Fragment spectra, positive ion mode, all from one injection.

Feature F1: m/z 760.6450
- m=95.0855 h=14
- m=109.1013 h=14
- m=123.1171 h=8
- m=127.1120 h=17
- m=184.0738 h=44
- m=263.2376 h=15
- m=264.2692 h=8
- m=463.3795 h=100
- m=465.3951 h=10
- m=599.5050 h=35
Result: Level 3: TG 44:4 | C47H82O6 | [M+NH4]+. Elutes at 24.9 min.
Peak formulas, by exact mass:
m/z 95.0855 C7H11+
m/z 109.1013 C8H13+
m/z 123.1171 C9H15+
m/z 127.1120 C8H15O+
m/z 263.2376 C18H31O+
m/z 264.2692 C18H34N+
m/z 463.3795 C29H51O4+
m/z 465.3951 C29H53O4+
m/z 599.5050 C39H67O4+

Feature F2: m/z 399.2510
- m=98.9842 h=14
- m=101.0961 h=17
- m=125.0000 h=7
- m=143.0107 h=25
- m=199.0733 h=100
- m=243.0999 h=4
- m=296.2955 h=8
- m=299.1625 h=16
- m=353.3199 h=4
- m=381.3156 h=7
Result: Level 3: C18H39O7P | [M+H]+ | Tri(butoxyethyl)phosphate or isomer | CCCCOCCOP(=O)(OCCOCCCC)OCCOCCCC. Elutes at 25.0 min.
Peak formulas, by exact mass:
m/z 125.0000 C2H6O4P+
m/z 143.0107 C2H8O5P+
m/z 199.0733 C6H16O5P+
m/z 243.0999 C8H20O6P+
m/z 299.1625 C12H28O6P+

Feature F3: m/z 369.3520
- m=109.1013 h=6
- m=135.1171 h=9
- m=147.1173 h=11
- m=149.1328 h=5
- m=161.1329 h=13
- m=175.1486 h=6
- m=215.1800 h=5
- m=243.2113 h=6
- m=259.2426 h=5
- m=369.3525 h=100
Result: Composition C27H45+; not identified further. Class: Steroids and steroid derivatives. Elutes at 25.1 min.
Peak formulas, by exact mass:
m/z 109.1013 C8H13+
m/z 135.1171 C10H15+
m/z 147.1173 C11H15+
m/z 149.1328 C11H17+
m/z 161.1329 C12H17+
m/z 175.1486 C13H19+
m/z 215.1800 C16H23+
m/z 243.2113 C18H27+
m/z 259.2426 C19H31+
m/z 369.3525 C27H45+ precursor

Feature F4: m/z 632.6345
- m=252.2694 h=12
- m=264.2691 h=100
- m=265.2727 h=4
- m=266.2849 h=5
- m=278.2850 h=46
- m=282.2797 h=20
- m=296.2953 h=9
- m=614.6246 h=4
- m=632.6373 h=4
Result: Cer 42:1;O2, C42H83NO3, [M+H-H2O]+; ceramide by its class-specific fragments. Elutes at 25.2 min.
Peak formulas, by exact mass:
m/z 252.2694 C17H34N+
m/z 264.2691 C18H34N+
m/z 266.2849 C18H36N+
m/z 278.2850 C19H36N+
m/z 282.2797 C18H36NO+
m/z 296.2953 C19H38NO+
m/z 632.6373 C42H82NO2+ precursor

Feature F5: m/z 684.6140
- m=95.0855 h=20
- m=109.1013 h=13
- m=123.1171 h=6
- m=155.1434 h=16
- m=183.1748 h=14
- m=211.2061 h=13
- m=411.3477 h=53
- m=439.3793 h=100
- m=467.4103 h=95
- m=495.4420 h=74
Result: Lipid: TG 38:0 (C41H78O6, [M+NH4]+). Elutes at 25.2 min.
Peak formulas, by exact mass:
m/z 95.0855 C7H11+
m/z 109.1013 C8H13+
m/z 123.1171 C9H15+
m/z 155.1434 C10H19O+
m/z 183.1748 C12H23O+
m/z 211.2061 C14H27O+
m/z 411.3477 C25H47O4+
m/z 439.3793 C27H51O4+
m/z 467.4103 C29H55O4+
m/z 495.4420 C31H59O4+

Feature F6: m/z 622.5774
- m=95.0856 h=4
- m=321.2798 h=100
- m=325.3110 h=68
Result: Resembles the [M+NH4]+ spectrum of DG 36:2 (m/z 638.5718); the precursor differs by -O. That gives C39H72O4 ([M+NH4]+). Most simply one oxygen fewer (a deoxy form), position undetermined. The formula is firmer than the structure. Elutes at 25.2 min.
Peak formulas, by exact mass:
m/z 95.0856 C7H11+
m/z 321.2798 C21H37O2+
m/z 325.3110 C21H41O2+

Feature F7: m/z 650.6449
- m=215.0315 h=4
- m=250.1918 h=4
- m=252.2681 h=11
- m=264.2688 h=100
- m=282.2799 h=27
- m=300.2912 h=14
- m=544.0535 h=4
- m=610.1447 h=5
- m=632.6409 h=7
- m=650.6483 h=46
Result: Lipid: Cer 18:1;O2/24:0 (C42H83NO3, [M+H]+). Elutes at 25.3 min.
Peak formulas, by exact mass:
m/z 252.2681 C17H34N+
m/z 264.2688 C18H34N+
m/z 282.2799 C18H36NO+
m/z 300.2912 C18H38NO2+
m/z 650.6483 C42H84NO3+ precursor

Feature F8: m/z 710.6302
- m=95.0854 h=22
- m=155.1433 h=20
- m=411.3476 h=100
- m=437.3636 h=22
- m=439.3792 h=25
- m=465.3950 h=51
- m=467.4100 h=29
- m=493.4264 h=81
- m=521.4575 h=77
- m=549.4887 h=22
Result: triacylglycerol; TG 40:1; C43H80O6; [M+NH4]+. Elutes at 25.3 min.
Peak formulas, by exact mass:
m/z 95.0854 C7H11+
m/z 155.1433 C10H19O+
m/z 411.3476 C25H47O4+
m/z 437.3636 C27H49O4+
m/z 439.3792 C27H51O4+
m/z 465.3950 C29H53O4+
m/z 467.4100 C29H55O4+
m/z 493.4264 C31H57O4+
m/z 521.4575 C33H61O4+
m/z 549.4887 C35H65O4+

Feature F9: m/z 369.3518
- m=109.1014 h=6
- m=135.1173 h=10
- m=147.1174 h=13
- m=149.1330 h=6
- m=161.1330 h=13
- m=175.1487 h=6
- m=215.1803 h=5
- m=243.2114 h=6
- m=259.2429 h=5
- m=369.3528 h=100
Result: Composition C27H45+; not identified further. Elutes at 25.3 min.
Peak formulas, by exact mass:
m/z 109.1014 C8H13+
m/z 135.1173 C10H15+
m/z 147.1174 C11H15+
m/z 149.1330 C11H17+
m/z 161.1330 C12H17+
m/z 175.1487 C13H19+
m/z 215.1803 C16H23+
m/z 243.2114 C18H27+
m/z 259.2429 C19H31+
m/z 369.3528 C27H45+ precursor

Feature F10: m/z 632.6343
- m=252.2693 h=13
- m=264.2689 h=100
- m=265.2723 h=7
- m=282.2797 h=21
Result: Fragments are those of a ceramide. Mass fits Cer 18:1;O2/24:0, C42H83NO3, as [M+H-H2O]+. Elutes at 25.3 min.
Peak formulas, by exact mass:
m/z 252.2693 C17H34N+
m/z 264.2689 C18H34N+
m/z 282.2797 C18H36NO+

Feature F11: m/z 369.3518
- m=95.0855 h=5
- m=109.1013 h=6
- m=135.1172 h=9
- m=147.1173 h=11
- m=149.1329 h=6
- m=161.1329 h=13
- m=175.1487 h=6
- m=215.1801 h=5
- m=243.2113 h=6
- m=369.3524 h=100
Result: Composition C27H45+; not identified further. Elutes at 25.4 min.
Peak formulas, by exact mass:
m/z 95.0855 C7H11+
m/z 109.1013 C8H13+
m/z 135.1172 C10H15+
m/z 147.1173 C11H15+
m/z 149.1329 C11H17+
m/z 161.1329 C12H17+
m/z 175.1487 C13H19+
m/z 215.1801 C16H23+
m/z 243.2113 C18H27+
m/z 369.3524 C27H45+ precursor

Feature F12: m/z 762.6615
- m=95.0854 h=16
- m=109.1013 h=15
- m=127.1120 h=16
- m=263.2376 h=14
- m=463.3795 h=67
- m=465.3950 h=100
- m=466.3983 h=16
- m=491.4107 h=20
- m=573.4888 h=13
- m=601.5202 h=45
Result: Level 3: TG 44:3 | C47H84O6 | [M+NH4]+. Elutes at 25.5 min.
Peak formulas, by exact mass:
m/z 95.0854 C7H11+
m/z 109.1013 C8H13+
m/z 127.1120 C8H15O+
m/z 263.2376 C18H31O+
m/z 463.3795 C29H51O4+
m/z 465.3950 C29H53O4+
m/z 491.4107 C31H55O4+
m/z 573.4888 C37H65O4+
m/z 601.5202 C39H69O4+

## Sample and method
Species: Homo sapiens
Mass spectrometer: LTQ Velos ETD
Study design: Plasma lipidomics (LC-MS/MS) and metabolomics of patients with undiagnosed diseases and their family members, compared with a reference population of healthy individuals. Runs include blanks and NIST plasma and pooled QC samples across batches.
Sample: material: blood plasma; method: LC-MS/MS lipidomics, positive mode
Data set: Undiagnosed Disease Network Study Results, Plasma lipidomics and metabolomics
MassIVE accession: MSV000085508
